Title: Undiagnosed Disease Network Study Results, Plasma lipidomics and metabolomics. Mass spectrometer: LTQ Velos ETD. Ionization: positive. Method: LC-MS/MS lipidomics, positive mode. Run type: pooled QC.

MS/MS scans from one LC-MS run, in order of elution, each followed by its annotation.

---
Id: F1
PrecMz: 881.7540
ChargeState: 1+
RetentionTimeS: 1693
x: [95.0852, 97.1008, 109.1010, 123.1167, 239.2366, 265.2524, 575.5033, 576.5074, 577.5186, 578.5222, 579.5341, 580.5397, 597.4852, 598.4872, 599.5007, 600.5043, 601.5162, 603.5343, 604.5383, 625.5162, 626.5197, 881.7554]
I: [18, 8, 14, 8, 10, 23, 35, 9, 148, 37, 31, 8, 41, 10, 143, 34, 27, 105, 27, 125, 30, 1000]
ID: C55H102NaO6+; most likely C55H102O6 as [M+Na]+. No structure assigned. Confidence 0.96.
Peak formulas, by exact mass: 881.7554 C55H102NaO6+ (precursor); 625.5162 C39H70NaO4+; 603.5343 C39H71O4+; 597.4852 C37H66NaO4+; 579.5341 C37H71O4+; 577.5186 C37H69O4+; 575.5033 C37H67O4+; 265.2524 C18H33O+; 239.2366 C16H31O+; 123.1167 C9H15+; 109.1010 C8H13+; 97.1008 C7H13+; 95.0852 C7H11+

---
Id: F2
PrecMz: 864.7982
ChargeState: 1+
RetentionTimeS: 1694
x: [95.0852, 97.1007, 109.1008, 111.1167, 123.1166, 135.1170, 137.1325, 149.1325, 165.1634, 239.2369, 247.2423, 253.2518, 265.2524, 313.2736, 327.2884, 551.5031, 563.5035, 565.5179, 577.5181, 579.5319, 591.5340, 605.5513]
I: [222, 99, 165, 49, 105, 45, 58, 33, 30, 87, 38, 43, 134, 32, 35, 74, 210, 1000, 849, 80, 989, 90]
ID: Lipid: TG 51:1 (C54H102O6, [M+NH4]+).
Peak formulas, by exact mass: 605.5513 C39H73O4+; 591.5340 C38H71O4+; 579.5319 C37H71O4+; 577.5181 C37H69O4+; 565.5179 C36H69O4+; 563.5035 C36H67O4+; 551.5031 C35H67O4+; 265.2524 C18H33O+; 253.2518 C17H33O+; 239.2369 C16H31O+; 137.1325 C10H17+; 135.1170 C10H15+; 123.1166 C9H15+; 111.1167 C8H15+; 109.1008 C8H13+; 97.1007 C7H13+; 95.0852 C7H11+

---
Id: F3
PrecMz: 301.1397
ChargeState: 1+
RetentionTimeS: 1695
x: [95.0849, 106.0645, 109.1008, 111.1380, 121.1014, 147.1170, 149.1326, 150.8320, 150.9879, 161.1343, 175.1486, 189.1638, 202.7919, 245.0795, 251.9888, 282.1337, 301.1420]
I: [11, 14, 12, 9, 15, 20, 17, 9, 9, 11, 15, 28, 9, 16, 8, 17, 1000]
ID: The ion is C16H22NaO4+. Confidence 0.92.
Peak formulas, by exact mass: 301.1420 C16H22NaO4+ (precursor); 189.1638 C14H21+; 175.1486 C13H19+; 149.1326 C11H17+; 147.1170 C11H15+; 121.1014 C9H13+; 109.1008 C8H13+; 95.0849 C7H11+
Ranked candidates for C16H22O4 [M+Na]+: Dibutyl phthalate, CCCCOC(=O)c1ccccc1C(=O)OCCCC: 0.23; not listed: 0.77

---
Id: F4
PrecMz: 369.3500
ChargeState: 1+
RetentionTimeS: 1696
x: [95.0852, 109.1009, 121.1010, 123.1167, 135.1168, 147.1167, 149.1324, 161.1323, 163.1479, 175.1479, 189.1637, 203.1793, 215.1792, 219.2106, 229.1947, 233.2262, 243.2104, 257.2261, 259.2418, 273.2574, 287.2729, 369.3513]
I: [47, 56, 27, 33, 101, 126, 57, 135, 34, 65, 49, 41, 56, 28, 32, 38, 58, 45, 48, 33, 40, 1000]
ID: The ion is C27H45+. Class: Steroids and steroid derivatives. Confidence 1.00.
Peak formulas, by exact mass: 369.3513 C27H45+ (precursor); 287.2729 C21H35+ loss of C6H10; 273.2574 C20H33+ loss of C7H12; 259.2418 C19H31+; 257.2261 C19H29+; 243.2104 C18H27+; 233.2262 C17H29+; 229.1947 C17H25+; 219.2106 C16H27+; 215.1792 C16H23+; 203.1793 C15H23+; 189.1637 C14H21+; 175.1479 C13H19+; 163.1479 C12H19+; 161.1323 C12H17+; 149.1324 C11H17+; 147.1167 C11H15+; 135.1168 C10H15+; 123.1167 C9H15+; 121.1010 C9H13+; 109.1009 C8H13+; 95.0852 C7H11+

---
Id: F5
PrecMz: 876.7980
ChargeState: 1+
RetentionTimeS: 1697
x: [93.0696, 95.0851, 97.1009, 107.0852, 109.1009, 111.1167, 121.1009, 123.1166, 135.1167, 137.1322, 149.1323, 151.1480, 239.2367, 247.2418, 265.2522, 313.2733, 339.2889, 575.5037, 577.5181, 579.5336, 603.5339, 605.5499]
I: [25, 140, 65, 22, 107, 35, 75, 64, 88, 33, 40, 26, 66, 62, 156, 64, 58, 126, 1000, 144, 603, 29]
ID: Lipid: TG 52:2 (C55H102O6, [M+NH4]+).
Peak formulas, by exact mass: 603.5339 C39H71O4+; 579.5336 C37H71O4+; 577.5181 C37H69O4+; 575.5037 C37H67O4+; 339.2889 C21H39O3+; 313.2733 C19H37O3+; 265.2522 C18H33O+; 247.2418 C18H31+; 239.2367 C16H31O+; 149.1323 C11H17+; 135.1167 C10H15+; 123.1166 C9H15+; 121.1009 C9H13+; 109.1009 C8H13+; 97.1009 C7H13+; 95.0851 C7H11+
